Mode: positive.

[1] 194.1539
[176.143,100] <C12H18N+>
[194.154,11] <C12H20NO+ (precursor)>
[135.044,5]
[166.123,3]
[153.091,2]
Ion C12H20NO+, likely [M+H]+ of C12H19NO; structure open. Retention time: 3.6 min.
Structure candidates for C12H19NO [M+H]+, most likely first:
  29% Etafedrine, CCN(C)C(C)C(O)c1ccccc1
  6% 2-(methylamino)-1-(4-propan-2-ylphenyl)ethanol, CNCC(O)c1ccc(C(C)C)cc1
  3% 2-(butylamino)-1-phenylethanol, CCCCNCC(O)c1ccccc1
  62% none of these

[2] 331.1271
[331.126,100] <C15H20N2NaO5+ (precursor)>
[202.083,40] <C10H13NNaO2+>
[313.117,33] <C15H18N2NaO4+>
[286.104,26] <C14H17NNaO4+>
[169.086,16] <C9H13O3+>
[109.065,11] <C7H9O+>
[152.032,9] <C5H7NNaO3+>
[281.089,7]
[314.099,7]
[313.153,6]
Ion C15H20N2NaO5+, likely [M+Na]+ of C15H20N2O5; structure open. Retention time: 3.6 min.
Structure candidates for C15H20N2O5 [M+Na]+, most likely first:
  10% COC(=O)C(Cc1ccccc1)NC(=O)CCC(N)C(=O)O (in silico)
  8% NC(CCC(=O)NC(CCc1ccccc1)C(=O)O)C(=O)O
  82% none of these

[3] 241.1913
[241.191,100] <C13H25N2O2+ (precursor)>
[101.108,56] <C5H13N2+>
[140.070,29] <C7H10NO2+>
[123.081,11]
[223.182,10]
[124.076,10] <C7H10NO+>
[141.091,9] <C8H13O2+>
[199.144,9] <C10H19N2O2+>
[95.086,8] <C7H11+>
[72.081,7] <C4H10N+>
Ion formula C13H25N2O2+; adduct and structure open. Retention time: 3.6 min.

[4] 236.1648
[236.165,100] <C14H22NO2+ (precursor)>
[218.154,19] <C14H20NO+>
[218.119,5]
[190.159,3] <C13H20N+>
[150.128,2] <C10H16N+>
[190.122,1] <C12H16NO+>
[136.112,1] <C9H14N+>
[162.104,1]
[204.139,1] <C13H18NO+>
[218.082,1]
Ion C14H22NO2+, likely [M+H]+ of C14H21NO2; structure open. Retention time: 3.7 min.

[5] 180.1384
[180.138,100] <C11H18NO+ (precursor)>
[162.128,25] <C11H16N+>
[56.965,9]
[120.081,9] <C8H10N+>
[116.002,4]
[138.055,3]
[166.050,3]
[113.964,3]
[131.974,2]
[97.992,2]
Ion formula C11H18NO+; adduct and structure open. Retention time: 3.7 min.

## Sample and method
Listed for the study as a whole: environmental samples, Synechococcus
MS platform: Q Exactive
Material: Synechococcus algae extract only
Method: positive mode, Q Exactive, MS2 DDA
Dataset: DOM LCMS Interlab Ring Trial - Lab 2
